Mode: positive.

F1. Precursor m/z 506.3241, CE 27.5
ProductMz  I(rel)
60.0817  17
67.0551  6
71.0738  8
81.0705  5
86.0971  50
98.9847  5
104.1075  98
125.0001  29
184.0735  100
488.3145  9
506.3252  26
Lipid: LPC 17:2 (C25H48NO7P, [M+H]+).
Fragment ions: 60.0817 C3H10N+; 67.0551 C5H7+; 81.0705 C6H9+; 86.0971 C5H12N+; 98.9847 H4O4P+; 104.1075 C5H14NO+; 125.0001 C2H6O4P+; 184.0735 C5H15NO4P+; 488.3145 C25H47NO6P+ (loss of H2O); 506.3252 C25H49NO7P+ (precursor)

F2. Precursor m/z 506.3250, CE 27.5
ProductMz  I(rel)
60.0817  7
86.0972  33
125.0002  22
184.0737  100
Level 3: LPC 17:2 | C25H48NO7P | [M+H]+.
Fragment ions: 60.0817 C3H10N+; 86.0972 C5H12N+; 125.0002 C2H6O4P+; 184.0737 C5H15NO4P+

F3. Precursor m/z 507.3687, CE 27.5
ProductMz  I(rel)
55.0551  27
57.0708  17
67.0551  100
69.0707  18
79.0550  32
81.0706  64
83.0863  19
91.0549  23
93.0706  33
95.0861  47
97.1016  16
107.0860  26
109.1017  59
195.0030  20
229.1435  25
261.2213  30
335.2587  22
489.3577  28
Composition C30H51O6+; not identified further. Estimated probability 0.99.
Fragment ions: 55.0551 C4H7+; 57.0708 C4H9+; 67.0551 C5H7+; 69.0707 C5H9+; 79.0550 C6H7+; 81.0706 C6H9+; 83.0863 C6H11+; 91.0549 C7H7+; 93.0706 C7H9+; 95.0861 C7H11+; 97.1016 C7H13+; 107.0860 C8H11+; 109.1017 C8H13+; 229.1435 C12H21O4+; 261.2213 C18H29O+; 335.2587 C21H35O3+ (loss of C9H16O3); 489.3577 C30H49O5+ (loss of H2O)

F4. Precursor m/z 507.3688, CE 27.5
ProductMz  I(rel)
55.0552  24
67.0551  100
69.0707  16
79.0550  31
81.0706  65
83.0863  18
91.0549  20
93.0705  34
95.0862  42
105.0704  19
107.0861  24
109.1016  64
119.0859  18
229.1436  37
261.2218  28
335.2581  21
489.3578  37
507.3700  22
Composition C30H51O6+; not identified further. Estimated probability 0.99.
Fragment ions: 55.0552 C4H7+; 67.0551 C5H7+; 69.0707 C5H9+; 79.0550 C6H7+; 81.0706 C6H9+; 83.0863 C6H11+; 91.0549 C7H7+; 93.0705 C7H9+; 95.0862 C7H11+; 105.0704 C8H9+; 107.0861 C8H11+; 109.1016 C8H13+; 119.0859 C9H11+; 229.1436 C12H21O4+; 261.2218 C18H29O+; 335.2581 C21H35O3+ (loss of C9H16O3); 489.3578 C30H49O5+ (loss of H2O); 507.3700 C30H51O6+ (precursor)

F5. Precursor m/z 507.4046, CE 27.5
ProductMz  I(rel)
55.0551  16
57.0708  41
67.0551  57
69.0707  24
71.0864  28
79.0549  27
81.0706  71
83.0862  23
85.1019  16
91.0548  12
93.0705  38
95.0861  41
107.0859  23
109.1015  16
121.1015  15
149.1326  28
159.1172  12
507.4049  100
Best ion formula, uncertain: C31H55O5+.
Fragment ions: 55.0551 C4H7+; 57.0708 C4H9+; 67.0551 C5H7+; 69.0707 C5H9+; 71.0864 C5H11+; 79.0549 C6H7+; 81.0706 C6H9+; 83.0862 C6H11+; 85.1019 C6H13+; 91.0548 C7H7+; 93.0705 C7H9+; 95.0861 C7H11+; 107.0859 C8H11+; 109.1015 C8H13+; 121.1015 C9H13+; 149.1326 C11H17+; 159.1172 C12H15+; 507.4049 C31H55O5+ (precursor)

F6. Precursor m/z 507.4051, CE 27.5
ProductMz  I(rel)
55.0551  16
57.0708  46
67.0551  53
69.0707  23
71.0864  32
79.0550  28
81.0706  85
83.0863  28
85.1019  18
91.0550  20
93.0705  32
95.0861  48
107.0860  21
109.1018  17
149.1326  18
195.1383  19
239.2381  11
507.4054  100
Best ion formula, uncertain: C31H55O5+.
Fragment ions: 55.0551 C4H7+; 57.0708 C4H9+; 67.0551 C5H7+; 69.0707 C5H9+; 71.0864 C5H11+; 79.0550 C6H7+; 81.0706 C6H9+; 83.0863 C6H11+; 85.1019 C6H13+; 91.0550 C7H7+; 93.0705 C7H9+; 95.0861 C7H11+; 107.0860 C8H11+; 109.1018 C8H13+; 149.1326 C11H17+; 195.1383 C12H19O2+; 239.2381 C16H31O+; 507.4054 C31H55O5+ (precursor)

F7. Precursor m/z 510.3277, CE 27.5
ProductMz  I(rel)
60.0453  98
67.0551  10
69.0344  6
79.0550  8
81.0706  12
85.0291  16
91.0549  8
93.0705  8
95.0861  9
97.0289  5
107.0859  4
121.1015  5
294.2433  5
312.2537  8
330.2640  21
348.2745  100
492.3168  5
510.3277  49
Ion C24H48NO10+, likely [M+H]+ of C24H47NO10; structure open. Class: Fatty Acyls. Estimated probability 0.99.
Fragment ions: 60.0453 C2H6NO+; 67.0551 C5H7+; 69.0344 C4H5O+; 79.0550 C6H7+; 81.0706 C6H9+; 85.0291 C4H5O2+; 91.0549 C7H7+; 93.0705 C7H9+; 95.0861 C7H11+; 97.0289 C5H5O2+; 107.0859 C8H11+; 121.1015 C9H13+; 312.2537 C18H34NO3+ (loss of C6H14O7); 330.2640 C18H36NO4+ (loss of C6H12O6); 348.2745 C18H38NO5+ (loss of C6H10O5); 492.3168 C24H46NO9+ (loss of H2O); 510.3277 C24H48NO10+ (precursor)

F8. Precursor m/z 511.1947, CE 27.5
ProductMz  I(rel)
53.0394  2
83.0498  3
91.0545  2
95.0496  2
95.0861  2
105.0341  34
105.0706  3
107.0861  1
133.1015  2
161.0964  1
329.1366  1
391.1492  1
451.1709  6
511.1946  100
Ion C26H32NaO9+, likely [M+Na]+ of C26H32O9; structure open. Estimated probability 0.95.
Fragment ions: 53.0394 C4H5+; 83.0498 C5H7O+; 91.0545 C7H7+; 95.0496 C6H7O+; 95.0861 C7H11+; 105.0341 C7H5O+; 105.0706 C8H9+; 107.0861 C8H11+; 133.1015 C10H13+; 161.0964 C11H13O+; 329.1366 C17H22NaO5+ (loss of C9H10O4); 511.1946 C26H32NaO9+ (precursor)

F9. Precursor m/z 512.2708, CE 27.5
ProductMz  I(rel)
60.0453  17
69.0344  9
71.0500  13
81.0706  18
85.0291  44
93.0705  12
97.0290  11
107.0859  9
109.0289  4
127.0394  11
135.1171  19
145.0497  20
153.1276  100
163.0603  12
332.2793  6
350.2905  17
Ion C22H42NO12+, likely [M+NH4]+ of C22H38O12; structure open. Estimated probability 0.95.
Fragment ions: 69.0344 C4H5O+; 71.0500 C4H7O+; 81.0706 C6H9+; 85.0291 C4H5O2+; 93.0705 C7H9+; 97.0290 C5H5O2+; 107.0859 C8H11+; 109.0289 C6H5O2+; 127.0394 C6H7O3+; 135.1171 C10H15+; 145.0497 C6H9O4+; 153.1276 C10H17O+; 163.0603 C6H11O5+; 332.2793 C18H38NO4+ (loss of C4H4O8); 350.2905 C18H40NO5+ (loss of C4H2O7)

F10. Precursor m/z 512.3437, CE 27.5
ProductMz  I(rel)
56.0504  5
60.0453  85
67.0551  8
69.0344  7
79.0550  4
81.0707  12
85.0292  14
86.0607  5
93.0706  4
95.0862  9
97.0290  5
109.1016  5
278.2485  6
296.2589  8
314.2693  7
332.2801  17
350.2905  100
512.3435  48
Ion C24H50NO10+, likely [M+H]+ of C24H49NO10; structure open. Class: Fatty Acyls. Estimated probability 0.99.
Fragment ions: 56.0504 C3H6N+; 60.0453 C2H6NO+; 67.0551 C5H7+; 69.0344 C4H5O+; 79.0550 C6H7+; 81.0707 C6H9+; 85.0292 C4H5O2+; 86.0607 C4H8NO+; 93.0706 C7H9+; 95.0862 C7H11+; 97.0290 C5H5O2+; 109.1016 C8H13+; 278.2485 C18H32NO+; 314.2693 C18H36NO3+ (loss of C6H14O7); 332.2801 C18H38NO4+ (loss of C6H12O6); 350.2905 C18H40NO5+ (loss of C6H10O5); 512.3435 C24H50NO10+ (precursor)

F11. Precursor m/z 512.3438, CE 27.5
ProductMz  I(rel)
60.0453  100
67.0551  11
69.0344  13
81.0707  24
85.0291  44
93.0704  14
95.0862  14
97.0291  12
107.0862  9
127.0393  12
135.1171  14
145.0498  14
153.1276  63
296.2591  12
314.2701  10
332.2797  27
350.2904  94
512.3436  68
Ion C24H50NO10+, likely [M+H]+ of C24H49NO10; structure open. Class: Fatty Acyls. Estimated probability 0.98.
Fragment ions: 60.0453 C2H6NO+; 67.0551 C5H7+; 69.0344 C4H5O+; 81.0707 C6H9+; 85.0291 C4H5O2+; 93.0704 C7H9+; 95.0862 C7H11+; 97.0291 C5H5O2+; 107.0862 C8H11+; 127.0393 C6H7O3+; 135.1171 C10H15+; 145.0498 C6H9O4+; 153.1276 C10H17O+; 314.2701 C18H36NO3+ (loss of C6H14O7); 332.2797 C18H38NO4+ (loss of C6H12O6); 350.2904 C18H40NO5+ (loss of C6H10O5); 512.3436 C24H50NO10+ (precursor)

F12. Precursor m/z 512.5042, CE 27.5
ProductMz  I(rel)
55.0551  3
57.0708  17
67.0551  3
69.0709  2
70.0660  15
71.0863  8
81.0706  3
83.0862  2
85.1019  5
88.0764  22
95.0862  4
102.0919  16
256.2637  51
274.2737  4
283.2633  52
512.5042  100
Composition C32H66NO3+; not identified further. Class: Fatty Acyls. Estimated probability 0.99.
Fragment ions: 55.0551 C4H7+; 57.0708 C4H9+; 67.0551 C5H7+; 69.0709 C5H9+; 71.0863 C5H11+; 81.0706 C6H9+; 83.0862 C6H11+; 85.1019 C6H13+; 95.0862 C7H11+; 256.2637 C16H34NO+; 283.2633 C18H35O2+; 512.5042 C32H66NO3+ (precursor)

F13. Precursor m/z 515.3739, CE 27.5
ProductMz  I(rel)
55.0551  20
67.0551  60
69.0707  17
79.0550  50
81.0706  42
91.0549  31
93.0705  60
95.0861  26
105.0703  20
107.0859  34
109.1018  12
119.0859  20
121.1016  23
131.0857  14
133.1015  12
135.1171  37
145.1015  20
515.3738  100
Composition C32H51O5+; not identified further. Estimated probability 0.99.
Fragment ions: 55.0551 C4H7+; 67.0551 C5H7+; 69.0707 C5H9+; 79.0550 C6H7+; 81.0706 C6H9+; 91.0549 C7H7+; 93.0705 C7H9+; 95.0861 C7H11+; 105.0703 C8H9+; 107.0859 C8H11+; 109.1018 C8H13+; 119.0859 C9H11+; 121.1016 C9H13+; 131.0857 C10H11+; 133.1015 C10H13+; 135.1171 C10H15+; 145.1015 C11H13+; 515.3738 C32H51O5+ (precursor)

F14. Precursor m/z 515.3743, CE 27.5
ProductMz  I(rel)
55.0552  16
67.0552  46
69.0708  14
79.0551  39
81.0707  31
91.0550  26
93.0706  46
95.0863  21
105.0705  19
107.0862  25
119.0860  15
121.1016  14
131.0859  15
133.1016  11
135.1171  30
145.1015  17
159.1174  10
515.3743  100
Composition C32H51O5+; not identified further. Estimated probability 0.99.
Fragment ions: 55.0552 C4H7+; 67.0552 C5H7+; 69.0708 C5H9+; 79.0551 C6H7+; 81.0707 C6H9+; 91.0550 C7H7+; 93.0706 C7H9+; 95.0863 C7H11+; 105.0705 C8H9+; 107.0862 C8H11+; 119.0860 C9H11+; 121.1016 C9H13+; 131.0859 C10H11+; 133.1016 C10H13+; 135.1171 C10H15+; 145.1015 C11H13+; 159.1174 C12H15+; 515.3743 C32H51O5+ (precursor)

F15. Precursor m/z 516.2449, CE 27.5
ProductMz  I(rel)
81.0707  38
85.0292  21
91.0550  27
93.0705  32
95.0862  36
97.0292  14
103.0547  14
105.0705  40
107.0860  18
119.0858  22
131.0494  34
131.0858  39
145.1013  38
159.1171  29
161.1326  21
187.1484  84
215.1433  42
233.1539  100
Ion C24H38NO11+, likely [M+NH4]+ of C24H34O11; structure open. Estimated probability 0.98.
Fragment ions: 81.0707 C6H9+; 85.0292 C4H5O2+; 91.0550 C7H7+; 93.0705 C7H9+; 95.0862 C7H11+; 97.0292 C5H5O2+; 103.0547 C8H7+; 105.0705 C8H9+; 107.0860 C8H11+; 119.0858 C9H11+; 131.0494 C9H7O+; 131.0858 C10H11+; 145.1013 C11H13+; 159.1171 C12H15+; 161.1326 C12H17+; 187.1484 C14H19+; 215.1433 C15H19O+; 233.1539 C15H21O2+

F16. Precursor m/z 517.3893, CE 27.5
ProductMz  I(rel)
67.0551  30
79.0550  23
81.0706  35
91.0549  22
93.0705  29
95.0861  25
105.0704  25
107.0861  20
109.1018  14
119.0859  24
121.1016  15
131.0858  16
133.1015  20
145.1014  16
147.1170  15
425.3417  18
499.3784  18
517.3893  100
Composition C32H53O5+; not identified further. Estimated probability 0.98.
Fragment ions: 67.0551 C5H7+; 79.0550 C6H7+; 81.0706 C6H9+; 91.0549 C7H7+; 93.0705 C7H9+; 95.0861 C7H11+; 105.0704 C8H9+; 107.0861 C8H11+; 109.1018 C8H13+; 119.0859 C9H11+; 121.1016 C9H13+; 131.0858 C10H11+; 133.1015 C10H13+; 145.1014 C11H13+; 147.1170 C11H15+; 425.3417 C29H45O2+ (loss of C3H8O3); 499.3784 C32H51O4+ (loss of H2O); 517.3893 C32H53O5+ (precursor)

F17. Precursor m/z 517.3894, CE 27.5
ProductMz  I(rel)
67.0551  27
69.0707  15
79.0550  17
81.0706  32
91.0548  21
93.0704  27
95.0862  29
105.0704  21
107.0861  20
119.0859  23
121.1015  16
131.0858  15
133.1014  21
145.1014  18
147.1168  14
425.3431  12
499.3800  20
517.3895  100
Composition C32H53O5+; not identified further. Estimated probability 0.98.
Fragment ions: 67.0551 C5H7+; 69.0707 C5H9+; 79.0550 C6H7+; 81.0706 C6H9+; 91.0548 C7H7+; 93.0704 C7H9+; 95.0862 C7H11+; 105.0704 C8H9+; 107.0861 C8H11+; 119.0859 C9H11+; 121.1015 C9H13+; 131.0858 C10H11+; 133.1014 C10H13+; 145.1014 C11H13+; 147.1168 C11H15+; 425.3431 C29H45O2+ (loss of C3H8O3); 499.3800 C32H51O4+ (loss of H2O); 517.3895 C32H53O5+ (precursor)

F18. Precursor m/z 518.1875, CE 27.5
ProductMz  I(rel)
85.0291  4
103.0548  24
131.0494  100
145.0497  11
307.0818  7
Ion C22H32NO13+, likely [M+NH4]+ of C22H28O13; structure open. Estimated probability 0.99.
Fragment ions: 85.0291 C4H5O2+; 103.0548 C8H7+; 131.0494 C9H7O+; 145.0497 C6H9O4+; 307.0818 C15H15O7+

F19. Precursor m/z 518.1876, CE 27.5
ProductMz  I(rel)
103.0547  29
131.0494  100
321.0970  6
Ion C22H32NO13+, likely [M+NH4]+ of C22H28O13; structure open. Estimated probability 0.99.
Fragment ions: 103.0547 C8H7+; 131.0494 C9H7O+; 321.0970 C16H17O7+ (loss of C6H15NO6)

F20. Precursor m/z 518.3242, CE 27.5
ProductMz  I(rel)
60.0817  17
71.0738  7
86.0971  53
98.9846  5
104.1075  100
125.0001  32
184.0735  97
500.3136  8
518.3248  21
Level 3: LPC 18:3 | C26H48NO7P | [M+H]+.
Fragment ions: 60.0817 C3H10N+; 86.0971 C5H12N+; 98.9846 H4O4P+; 104.1075 C5H14NO+; 125.0001 C2H6O4P+; 184.0735 C5H15NO4P+; 500.3136 C26H47NO6P+ (loss of H2O); 518.3248 C26H49NO7P+ (precursor)

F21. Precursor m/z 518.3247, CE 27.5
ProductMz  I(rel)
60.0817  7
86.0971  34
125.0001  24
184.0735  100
[M+H]+ of LPC 18:3, C26H48NO7P (rule-based lipid annotation). The chain is known only by its carbons and double bonds.
Fragment ions: 60.0817 C3H10N+; 86.0971 C5H12N+; 125.0001 C2H6O4P+; 184.0735 C5H15NO4P+

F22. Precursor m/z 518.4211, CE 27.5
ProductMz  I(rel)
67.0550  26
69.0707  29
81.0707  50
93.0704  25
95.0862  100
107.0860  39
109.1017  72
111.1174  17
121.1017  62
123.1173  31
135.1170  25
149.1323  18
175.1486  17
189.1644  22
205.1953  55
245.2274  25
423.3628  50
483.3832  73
Composition C32H56NO4+; not identified further. Estimated probability 0.98.
Fragment ions: 67.0550 C5H7+; 69.0707 C5H9+; 81.0707 C6H9+; 93.0704 C7H9+; 95.0862 C7H11+; 107.0860 C8H11+; 109.1017 C8H13+; 111.1174 C8H15+; 121.1017 C9H13+; 123.1173 C9H15+; 135.1170 C10H15+; 149.1323 C11H17+; 175.1486 C13H19+; 189.1644 C14H21+; 205.1953 C15H25+; 245.2274 C18H29+; 423.3628 C30H47O+ (loss of C2H9NO3); 483.3832 C32H51O3+ (loss of H2O + NH3)

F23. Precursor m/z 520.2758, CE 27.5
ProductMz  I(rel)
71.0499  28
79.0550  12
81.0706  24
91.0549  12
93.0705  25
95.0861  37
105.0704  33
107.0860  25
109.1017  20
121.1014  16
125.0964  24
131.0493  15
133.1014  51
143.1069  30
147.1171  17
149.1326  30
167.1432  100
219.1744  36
Ion C24H42NO11+, likely [M+NH4]+ of C24H38O11; structure open. Estimated probability 0.97.
Fragment ions: 71.0499 C4H7O+; 79.0550 C6H7+; 81.0706 C6H9+; 91.0549 C7H7+; 93.0705 C7H9+; 95.0861 C7H11+; 105.0704 C8H9+; 107.0860 C8H11+; 109.1017 C8H13+; 121.1014 C9H13+; 125.0964 C8H13O+; 131.0493 C9H7O+; 133.1014 C10H13+; 143.1069 C8H15O2+; 147.1171 C11H15+; 149.1326 C11H17+; 167.1432 C11H19O+; 219.1744 C15H23O+

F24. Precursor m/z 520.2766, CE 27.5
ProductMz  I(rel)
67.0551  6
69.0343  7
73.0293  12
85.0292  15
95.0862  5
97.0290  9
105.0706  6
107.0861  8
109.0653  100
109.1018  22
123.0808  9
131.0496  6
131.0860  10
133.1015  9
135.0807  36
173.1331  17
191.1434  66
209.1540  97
Ion C24H42NO11+, likely [M+NH4]+ of C24H38O11; structure open. Estimated probability 1.00.
Fragment ions: 67.0551 C5H7+; 69.0343 C4H5O+; 73.0293 C3H5O2+; 85.0292 C4H5O2+; 95.0862 C7H11+; 97.0290 C5H5O2+; 105.0706 C8H9+; 107.0861 C8H11+; 109.0653 C7H9O+; 109.1018 C8H13+; 123.0808 C8H11O+; 131.0496 C9H7O+; 131.0860 C10H11+; 133.1015 C10H13+; 135.0807 C9H11O+; 173.1331 C13H17+; 191.1434 C13H19O+; 209.1540 C13H21O2+

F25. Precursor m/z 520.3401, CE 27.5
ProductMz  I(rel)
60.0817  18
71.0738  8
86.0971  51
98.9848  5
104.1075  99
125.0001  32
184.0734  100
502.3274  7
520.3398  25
Lipid: LPC 18:2 (C26H50NO7P, [M+H]+). Double-bond position and branching are not determined.
Fragment ions: 60.0817 C3H10N+; 86.0971 C5H12N+; 98.9848 H4O4P+; 104.1075 C5H14NO+; 125.0001 C2H6O4P+; 184.0734 C5H15NO4P+; 520.3398 C26H51NO7P+ (precursor)

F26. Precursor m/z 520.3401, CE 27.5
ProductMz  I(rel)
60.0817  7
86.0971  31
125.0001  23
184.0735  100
[M+H]+ of LPC 18:2, C26H50NO7P (rule-based lipid annotation).
Fragment ions: 60.0817 C3H10N+; 86.0971 C5H12N+; 125.0001 C2H6O4P+; 184.0735 C5H15NO4P+

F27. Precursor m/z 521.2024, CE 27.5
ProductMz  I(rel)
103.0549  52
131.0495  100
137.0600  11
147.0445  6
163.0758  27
Composition C26H33O11+; not identified further. Estimated probability 1.00.
Fragment ions: 103.0549 C8H7+; 131.0495 C9H7O+; 137.0600 C8H9O2+; 147.0445 C9H7O2+; 163.0758 C10H11O2+

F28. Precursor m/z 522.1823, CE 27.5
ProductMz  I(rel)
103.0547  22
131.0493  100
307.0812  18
Unknown.

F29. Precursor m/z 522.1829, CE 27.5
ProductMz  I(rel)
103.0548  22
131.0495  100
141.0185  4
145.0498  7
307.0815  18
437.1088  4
Unknown.

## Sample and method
Study organism: Euonymus alatus
MS platform: Q Exactive
Project: Reference metabolome of Euonymus alatus, several tissues, redundant spectra removed
